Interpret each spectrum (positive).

add_spectrum(spectrum_id=1, precursor=463.1599, charge_state="1+", data={73.0273: 4, 85.0635: 4, 114.0426: 4, 130.0280: 4, 130.0632: 5, 132.0690: 6, 145.0766: (14, "C9H9N2+"), 154.0659: 9, 156.0803: (13, "C11H10N+"), 158.0969: (8, "C11H12N+"), 167.0577: 4, 168.0818: 16, 169.0759: (100, "C11H9N2+"), 171.0899: 68, 172.0757: (5, "C11H10NO+"), 172.0936: 4, 183.0919: (51, "C12H11N2+"), 184.0697: 4, 184.0953: 7, 185.1077: (31, "C12H13N2+"), 187.0877: 4, 199.0515: 11, 199.0857: (32, "C12H11N2O+"), 201.0630: 7, 211.0870: 37, 213.0687: (15, "C17H9+"), 229.0615: 4, 229.0978: 93, 230.0984: 5, 241.0573: 7, 248.8278: 20, 257.0914: (15, "C14H13N2O3+"), 270.1051: 6, 271.1068: (5, "C15H15N2O3+"), 295.1099: 4, 355.1466: 4})
Assignment: Likely formula C24H22N4O6 ([M+H]+, ion C24H23N4O6+). Eluted at 283 s.

add_spectrum(spectrum_id=2, precursor=435.1654, charge_state="1+", data={58.0648: (13, "C3H8N+"), 116.0464: 3, 118.0638: 4, 120.0435: (4, "C7H6NO+"), 130.0637: 4, 147.0562: 18, 156.0790: 3, 158.0951: (4, "C11H12N+"), 167.0723: 4, 169.0738: 3, 170.0959: 4, 171.0557: (3, "C10H7N2O+"), 172.1116: 6, 173.0704: (12, "C10H9N2O+"), 174.0533: 2, 182.0968: (24, "C13H12N+"), 183.0908: (100, "C12H11N2+"), 184.0758: (3, "C12H10NO+"), 185.0703: (19, "C11H9N2O+"), 185.1078: (8, "C12H13N2+"), 186.2216: 11, 187.2205: 3, 197.0694: 6, 197.1070: (28, "C13H13N2+"), 198.0895: 3, 198.1180: 4, 199.0487: 3, 199.1230: (33, "C13H15N2+"), 201.1034: 2, 205.0622: 5, 208.0723: 3, 217.0592: (6, "C11H9N2O3+ (piece *CC(C(=O)O)n1cnc2ccccc2c1=O)"), 225.1012: (37, "C14H13N2O+"), 243.1127: (97, "C14H15N2O2+"), 271.1061: (7, "C15H15N2O3+"), 286.0973: (9, "C18H12N3O+")})
Assignment: Neutral formula C23H22N4O5 ([M+H]+); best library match Tryptoquivaline Q, SMILES CC1(C)NC2N(C1=O)c1ccccc1C2(O)CC(C(=O)O)n1cnc2ccccc2c1=O. Compound class: Organoheterocyclic compounds > Diazanaphthalenes. Eluted at 247 s.

add_spectrum(spectrum_id=3, precursor=451.1601, charge_state="1+", data={41.0378: 6, 56.0495: (7, "C3H6N+"), 58.0646: (3, "C3H8N+"), 69.0338: (10, "C4H5O+"), 74.0613: 6, 115.0524: 2, 129.0691: (27, "C10H9+"), 130.0277: 3, 130.0642: (6, "C9H8N+"), 131.0580: 3, 142.0661: 4, 147.0568: 11, 154.0639: (3, "C11H8N+"), 156.0806: (93, "C11H10N+"), 160.0741: 3, 168.0781: 3, 169.0782: 3, 170.0927: (4, "C7H12N3O2+"), 174.0534: 1, 180.0816: 6, 182.0844: 15, 183.0911: (2, "C12H11N2+"), 185.0751: 2, 185.1075: (35, "C12H13N2+"), 195.0910: (2, "C13H11N2+"), 197.1072: (100, "C13H13N2+"), 199.1102: 2, 213.1028: 15, 224.0942: 4, 225.0982: 3, 252.0950: 1, 270.0981: 3, 286.0971: (3, "C18H12N3O+"), 288.1113: 3, 328.1047: 1, 341.1021: 2})
Assignment: Level 2: C23H22N4O6 | [M+H]+ | CC1(C)C(=O)N2c3ccccc3C(O)(CC(C(=O)O)n3cnc4ccccc4c3=O)C2N1O. Class: Organoheterocyclic compounds > Diazanaphthalenes. Eluted at 283 s.

add_spectrum(spectrum_id=4, precursor=511.2900, charge_state="1+", data={72.0810: (18, "C4H10N+"), 120.0805: (59, "C8H10N+"), 150.0940: 2, 166.0844: 9, 171.1478: (26, "C9H19N2O+"), 197.1067: 2, 199.1432: (37, "C10H19N2O2+"), 200.1473: 3, 219.1491: (17, "C13H19N2O+"), 220.1494: 4, 227.0992: 2, 229.1346: 3, 247.1437: (27, "C14H19N2O2+"), 265.1512: 18, 266.1191: 1, 267.1483: (8, "C17H19N2O+"), 267.8980: 1, 294.0953: 2, 301.1864: 4, 313.1542: (100, "C18H21N2O3+"), 346.2123: (7, "C19H28N3O3+"), 374.1991: 2, 375.0555: 2, 394.2007: 2, 408.9960: 2, 412.2258: 7, 413.0249: 1})
Assignment: Likely formula C28H38N4O5 ([M+H]+, ion C28H39N4O5+). Class: Polypeptides. Eluted at 301 s.
Chance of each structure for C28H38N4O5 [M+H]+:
CC(C)C(N)C(=O)NC(C(=O)NC(Cc1ccccc1)C(=O)NC(Cc1ccccc1)C(=O)O)C(C)C (in silico) 0.20
Bilaid A, CC(C)C(NC(=O)C(N)Cc1ccccc1)C(=O)NC(C(=O)NC(Cc1ccccc1)C(=O)O)C(C)C 0.03
none of these 0.77

add_spectrum(spectrum_id=5, precursor=414.1899, charge_state="1+", data={43.0176: (16, "C2H3O+"), 93.0694: (24, "C7H9+"), 107.0484: 3, 107.0844: 3, 119.0839: 3, 121.0647: (15, "C8H9O+"), 131.0862: 1, 133.0984: 2, 135.0802: (65, "C9H11O+"), 145.1019: 2, 147.0778: 1, 149.0966: (5, "C10H13O+"), 150.0910: (86, "C9H12NO+"), 163.0752: (100, "C10H11O2+"), 163.1128: 1, 165.0543: (17, "C9H9O3+"), 173.0963: (36, "C12H13O+"), 174.1040: 5, 175.1121: (26, "C12H15O+"), 176.0705: (13, "C10H10NO2+"), 177.0901: (31, "C11H13O2+"), 184.9572: 1, 191.1048: 3, 194.0825: 3, 196.0966: (47, "C10H14NO3+"), 201.0913: (25, "C13H13O2+"), 219.1002: (19, "C13H15O3+"), 222.0756: (40, "C11H12NO4+"), 232.0961: 3, 246.1497: 1, 249.1247: 1, 307.1633: 2, 350.1775: 3, 368.1809: 2, 396.1798: (48, "C23H26NO5+"), 396.2779: 1})
Assignment: Composition C23H28NO6+; not identified further. Eluted at 271 s.

add_spectrum(spectrum_id=6, precursor=477.1752, charge_state="1+", data={58.0645: 1, 183.0907: 2, 185.1072: (9, "C12H13N2+"), 189.0645: 2, 197.1082: 1, 199.0491: 2, 199.1261: 2, 201.0633: 2, 213.1023: (85, "C13H13N2O+"), 215.0824: 2, 215.1202: 1, 227.1179: 3, 229.0603: (14, "C12H9N2O3+"), 241.0601: (14, "C13H9N2O3+"), 243.1123: (36, "C14H15N2O2+"), 247.0718: 2, 253.0964: 2, 259.0708: 4, 260.0753: 1, 271.1074: (100, "C15H15N2O3+"), 272.1126: 2, 328.1042: 2, 369.1700: 24, 374.1129: 1, 397.1658: (38, "C24H21N4O2+"), 413.1588: (5, "C24H21N4O3+"), 415.1711: 1, 417.1591: 1, 431.1732: 6, 441.1530: (10, "C25H21N4O4+"), 459.1656: (39, "C25H23N4O5+")})
Assignment: Likely formula C25H24N4O6 ([M+H]+, ion C25H25N4O6+). Class: Carboxylic acids and derivatives. Eluted at 310 s.
Chance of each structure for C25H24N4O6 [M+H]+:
CC(=O)c1nc2ccccc2c(=O)n1C(CC1(O)c2ccccc2N2C(=O)C(C)(C)NC21)C(=O)O 0.23
none of these 0.77

add_spectrum(spectrum_id=7, precursor=337.1266, charge_state="1+", data={41.0392: (11, "C3H5+"), 55.0541: (39, "C4H7+"), 67.0554: 41, 69.0700: (12, "C5H9+"), 71.0496: (20, "C4H7O+"), 79.0535: (26, "C6H7+"), 81.0691: (39, "C6H9+"), 83.0861: (10, "C6H11+"), 91.0524: 13, 105.0662: 12, 107.0485: (18, "C7H7O+"), 111.0800: (13, "C7H11O+"), 115.0559: 31, 117.0669: 11, 121.0644: (29, "C8H9O+"), 147.0412: 17, 149.0249: 11, 157.0278: 14, 157.1026: 15, 163.0394: (50, "C9H7O3+"), 173.0225: 18, 174.0306: (22, "C10H6O3+•"), 175.0392: (83, "C10H7O3+"), 187.0408: 16, 189.0169: 100, 189.0543: (22, "C11H9O3+"), 191.0321: 11, 191.0800: 20, 199.0387: 39, 200.0452: 12, 203.0334: (18, "C11H7O4+"), 203.1015: 14, 204.0445: 18, 205.0126: 15, 217.0512: 12, 229.0421: 11})
Assignment: Likely formula C17H20O7 ([M+H]+, ion C17H21O7+). Eluted at 236 s.

add_spectrum(spectrum_id=8, precursor=262.1428, charge_state="1+", data={43.0177: (27, "C2H3O+"), 55.0549: (10, "C4H7+"), 79.0537: (20, "C6H7+"), 80.0614: 10, 81.0670: 9, 91.0529: 18, 93.0701: (23, "C7H9+"), 95.0871: 11, 105.0692: (56, "C8H9+"), 108.0519: 8, 117.0705: (11, "C9H9+"), 119.0850: (41, "C9H11+"), 121.1013: (13, "C9H13+"), 128.0608: 8, 134.0585: 9, 135.0817: 14, 141.0710: 24, 142.0781: (12, "C11H10+•"), 143.0862: 61, 147.0812: 21, 156.0933: (47, "C12H12+•"), 157.1022: 16, 158.0705: 18, 158.1113: 8, 159.0786: 20, 159.1173: (9, "C12H15+"), 160.0871: 9, 164.0824: (12, "C10H12O2+•"), 166.0763: (19, "C13H10+•"), 167.0843: (9, "C13H11+"), 168.0914: 14, 171.0795: (14, "C12H11O+"), 171.1171: (35, "C13H15+"), 199.1117: (100, "C14H15O+"), 210.0912: (9, "C14H12NO+"), 227.1044: 26})
Assignment: Composition C15H20NO3+; not identified further. Eluted at 258 s.

add_spectrum(spectrum_id=9, precursor=245.1164, charge_state="1+", data={67.0524: 32, 69.0309: 27, 71.0469: 17, 77.0382: (60, "C6H5+"), 79.0540: (34, "C6H7+"), 80.0610: 22, 117.0671: 51, 119.0856: (23, "C9H11+"), 121.0639: (52, "C8H9O+"), 123.0457: 16, 123.0803: (17, "C8H11O+"), 128.0646: 18, 129.0734: 17, 139.1319: 18, 141.0709: 25, 142.0784: 38, 143.0859: (71, "C11H11+"), 148.0858: 45, 154.0748: 26, 155.0816: 25, 156.0935: (17, "C12H12+•"), 157.1012: (26, "C12H13+"), 159.0800: (17, "C11H11O+"), 168.0914: 27, 171.0752: 20, 181.0996: 37, 183.1189: 28, 184.0882: (60, "C13H12O+•"), 186.1008: 25, 197.0607: 28, 199.1120: (100, "C14H15O+"), 201.1267: (27, "C14H17O+"), 203.1066: (17, "C13H15O2+"), 207.0811: 14, 215.0701: (26, "C13H11O3+"), 227.1068: (37, "C15H15O2+")})
Assignment: Composition C15H17O3+; not identified further. Eluted at 299 s.
Chance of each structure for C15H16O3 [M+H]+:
C=C1C(=O)OC2C3=C(C)C(=O)C=CC3(C)CCC12 0.13
Dehydroleucodine, C=C1C(=O)OC2C1CCC(C)=C1C(=O)C=C(C)C12 0.10
none of these 0.77

add_spectrum(spectrum_id=10, precursor=332.1848, charge_state="1+", data={93.0703: (14, "C7H9+"), 114.0541: (49, "C5H8NO2+"), 125.0601: (13, "C7H9O2+"), 147.0819: 7, 157.1017: (19, "C12H13+"), 159.1173: (46, "C12H15+"), 171.1159: (7, "C13H15+"), 185.0954: (22, "C13H13O+"), 187.1066: 9, 195.1181: 9, 199.1123: 34, 201.1286: 20, 209.1333: 7, 210.1031: (26, "C15H14O+•"), 211.1093: 7, 211.1486: 29, 213.1272: (9, "C15H17O+"), 213.1607: 8, 227.1073: 100, 229.1567: 11, 232.1325: (17, "C14H18NO2+"), 237.1263: (52, "C17H17O+"), 239.1433: (36, "C17H19O+"), 245.1169: (13, "C15H17O3+"), 255.1370: (28, "C17H19O2+"), 257.1531: (13, "C17H21O2+"), 265.1220: (21, "C18H17O2+"), 268.1699: (11, "C18H22NO+"), 270.1823: 15, 272.1239: 8, 272.1626: (10, "C17H22NO2+"), 283.1334: 67, 284.1350: 7, 296.1640: (100, "C19H22NO2+"), 314.1730: (56, "C19H24NO3+"), 332.1843: (10, "precursor")})
Assignment: Composition C19H26NO4+; not identified further. Eluted at 298 s.

add_spectrum(spectrum_id=11, precursor=313.2006, charge_state="1+", data={41.0376: (43, "C3H5+"), 43.0175: (23, "C2H3O+"), 43.0538: (7, "C3H7+"), 55.0176: (6, "C3H3O+"), 55.0543: (46, "C4H7+"), 57.0335: (27, "C3H5O+"), 57.0699: (12, "C4H9+"), 66.0457: 6, 67.0182: 10, 67.0537: (72, "C5H7+"), 68.9968: (11, "C3HO2+"), 69.0335: (83, "C4H5O+"), 69.0686: 47, 77.0380: 15, 79.0533: (22, "C6H7+"), 81.0322: 15, 81.0696: (100, "C6H9+"), 83.0133: (40, "C4H3O2+"), 83.0490: (13, "C5H7O+"), 83.0858: (9, "C6H11+"), 91.0534: (14, "C7H7+"), 93.0697: (17, "C7H9+"), 95.0489: (12, "C6H7O+"), 95.0853: (50, "C7H11+"), 105.0689: (16, "C8H9+"), 109.0645: (7, "C7H9O+"), 111.0435: (16, "C6H7O2+"), 119.0836: 6, 123.0434: (14, "C7H7O2+"), 125.0226: (52, "C6H5O3+"), 137.0599: (6, "C8H9O2+"), 140.0464: (13, "C7H8O3+•"), 141.0534: (15, "C7H9O3+"), 153.0551: (8, "C8H9O3+"), 167.0713: 7, 175.0717: 6})
Assignment: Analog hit: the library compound | Cc1c(O)cc(CC(O)C(C)C(O)C(C)C)oc1=O | [M+H]+ | delta +42.0470 | +C3H6. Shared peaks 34, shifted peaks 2. So [M+H]+ of C17H28O5. The formula is firmer than the structure. Eluted at 324 s.

add_spectrum(spectrum_id=12, precursor=496.2323, charge_state="1+", data={43.0175: (17, "C2H3O+"), 77.0383: (7, "C6H5+"), 91.0539: (11, "C7H7+"), 93.0694: (17, "C7H9+"), 105.0694: (11, "C8H9+"), 107.0490: (12, "C7H7O+"), 109.0642: (6, "C7H9O+"), 119.0489: (8, "C8H7O+"), 121.0646: (13, "C8H9O+"), 123.0439: (13, "C7H7O2+"), 131.0858: (7, "C10H11+"), 142.0767: 7, 143.0852: (17, "C11H11+"), 147.0437: (10, "C9H7O2+"), 150.0910: (52, "C9H12NO+"), 155.0850: (7, "C12H11+"), 156.0937: (21, "C12H12+•"), 157.1007: (19, "C12H13+"), 159.0795: (9, "C11H11O+"), 159.1171: (10, "C12H15+"), 165.0538: (7, "C9H9O3+"), 166.0778: 7, 171.0792: (8, "C12H11O+"), 171.1164: (48, "C13H15+"), 173.1325: (7, "C13H17+"), 176.0704: (20, "C10H10NO2+"), 181.1003: (18, "C14H13+"), 183.1157: (7, "C14H15+"), 184.0878: (24, "C13H12O+•"), 185.0961: (12, "C13H13O+"), 186.1024: 7, 199.1118: (100, "C14H15O+"), 209.0941: 9, 212.0841: 9, 227.1057: (37, "C15H15O2+"), 237.1271: (13, "C17H17O+")})
Assignment: Composition C28H34NO7+; not identified further. Eluted at 317 s.

add_spectrum(spectrum_id=13, precursor=442.1862, charge_state="1+", data={95.0836: 2, 130.0630: 1, 173.0785: 2, 185.1072: (16, "C12H13N2+"), 201.1017: 1, 213.1022: (100, "C13H13N2O+"), 214.1036: 1, 226.0947: 2, 230.0932: (18, "C14H14O3+•"), 242.0919: (5, "C13H12N3O2+"), 414.1912: 1, 424.1760: 1, 442.1859: (26, "precursor")})
Assignment: Composition C25H24N5O3+; not identified further. Class: Diazanaphthalenes. Eluted at 305 s.

add_spectrum(spectrum_id=14, precursor=893.4086, charge_state="1+", data={135.0414: 2, 136.0382: (3, "C7H6NO2+"), 153.0608: 3, 195.0752: 2, 246.1331: (4, "C11H20NO5+"), 263.1307: 4, 285.1436: 3, 290.1201: (3, "C10H21NNaO7+"), 307.1273: 39, 307.3825: 2, 309.1362: 2, 325.1329: 10, 430.1910: 2, 437.1870: 2, 438.8724: 2, 479.2106: 8, 486.2352: 2, 497.2259: 2, 564.2202: 3, 574.2619: 5, 591.2594: 60, 592.2673: 8, 609.2740: 59, 609.4647: 2, 609.4890: 3, 610.2744: 6, 610.3426: 3, 625.0021: 3, 625.2122: 2, 689.3087: 3, 721.3317: 2, 743.1974: 5, 781.3626: 8, 877.3642: 6, 888.0833: 2, 893.4108: (100, "precursor")})
Assignment: Likely formula C39H62N6O16 ([M+Na]+, ion C39H62N6NaO16+). Eluted at 209 s.
Chance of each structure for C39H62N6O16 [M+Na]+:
CC(=O)NC(CCCN(O)C(=O)C=C(C)CCOC(=O)C(CCCN(O)C(=O)C=C(C)CCOC(=O)C(CCCN(O)C(=O)C=C(C)CCO)NC(C)=O)NC(C)=O)C(=O)O (in silico) 0.22
none of these 0.78

add_spectrum(spectrum_id=15, precursor=208.0965, charge_state="1+", data={41.0374: 1, 43.0541: 2, 44.0487: (10, "C2H6N+"), 59.0485: (5, "C3H7O+"), 66.0347: 2, 68.9965: (5, "C3HO2+"), 69.0683: 2, 72.0440: (6, "C3H6NO+"), 84.0449: (4, "C4H6NO+"), 84.9590: 27, 94.0278: (17, "C5H4NO+"), 95.0497: 3, 112.0391: (11, "C5H6NO2+"), 113.0226: (6, "C5H5O3+"), 136.0753: 1, 140.0344: (100, "C6H6NO3+"), 140.0959: 1, 149.0628: 2, 162.0549: (4, "C9H8NO2+"), 166.0853: 1, 191.0703: 2, 208.0976: (3, "precursor")})
Assignment: Composition C11H14NO3+; not identified further. Eluted at 312 s.

add_spectrum(spectrum_id=16, precursor=476.1918, charge_state="1+", data={185.1075: 2, 213.1023: (92, "C13H13N2O+"), 228.0774: 7, 246.0850: 2, 440.1709: (100, "C25H22N5O3+"), 440.7931: 1, 441.1788: 2, 458.1816: (65, "C25H24N5O4+"), 476.1933: (11, "precursor")})
Assignment: Likely formula C25H25N5O5 ([M+H]+, ion C25H26N5O5+). Class: Diazanaphthalenes. Eluted at 272 s.
Chance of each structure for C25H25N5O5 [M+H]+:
CC1(C)NC2N(C1=O)c1ccccc1C2(O)CC1C(=O)NC(C)(O)c2nc3ccccc3c(=O)n21 (in silico) 0.19
none of these 0.81

add_spectrum(spectrum_id=17, precursor=495.1861, charge_state="1+", data={56.0493: (20, "C3H6N+"), 58.0648: 3, 69.0338: (7, "C4H5O+"), 129.0711: 14, 130.0648: (5, "C9H8N+"), 131.0735: 3, 144.0797: (8, "C10H10N+"), 146.0580: 5, 147.0569: 3, 156.0807: (55, "C11H10N+"), 159.0703: 3, 170.0824: 7, 171.0887: 5, 172.1008: 4, 173.0700: (21, "C10H9N2O+"), 174.0538: (4, "C10H8NO2+"), 182.0931: 6, 183.0931: 8, 185.1070: (32, "C12H13N2+"), 187.0842: 3, 189.0645: (4, "C10H9N2O2+"), 196.1002: 7, 197.0722: 6, 197.1076: (100, "C13H13N2+"), 199.1225: (7, "C13H15N2+"), 200.0943: 6, 213.1017: (31, "C13H13N2O+"), 223.0857: (5, "C14H11N2O+"), 224.0972: 8, 225.1030: 5, 227.1154: 4, 241.0990: 4, 252.0885: (12, "C15H12N2O2+•"), 270.0980: 8, 287.1023: 4, 298.0930: 3})
Assignment: Likely formula C25H26N4O7 ([M+H]+, ion C25H27N4O7+). Eluted at 292 s.
Chance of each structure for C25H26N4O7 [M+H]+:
CC(O)c1nc2ccccc2c(=O)n1C(CC1(O)c2ccccc2N2C(=O)C(C)(C)N(O)C21)C(=O)O (in silico) 0.17
none of these 0.83

add_spectrum(spectrum_id=18, precursor=249.2054, charge_state="1+", data={57.0693: (25, "C4H9+"), 59.0486: (100, "C3H7O+"), 115.1119: 3, 173.1522: (12, "C10H21O2+"), 175.0901: 7, 188.9046: 4})
Assignment: Likely formula C13H28O4 ([M+H]+, ion C13H29O4+). Class: Organooxygen compounds. Eluted at 315 s.
Chance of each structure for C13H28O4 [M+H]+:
Tri(propylene glycol) butyl ether, CCCCOCC(C)OCC(C)OCC(C)O 0.11
2-[2-(2-butoxypropoxy)propoxy]propan-1-ol, CCCCOC(C)COC(C)COC(C)CO 0.04
3-[3-(3-butoxypropoxy)propoxy]propan-1-ol, CCCCOCCCOCCCOCCCO 0.03
none of these 0.82

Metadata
Source: Penicillium atrosanguineum
Instrument: 6545 Q-TOF LC/MS
Preparation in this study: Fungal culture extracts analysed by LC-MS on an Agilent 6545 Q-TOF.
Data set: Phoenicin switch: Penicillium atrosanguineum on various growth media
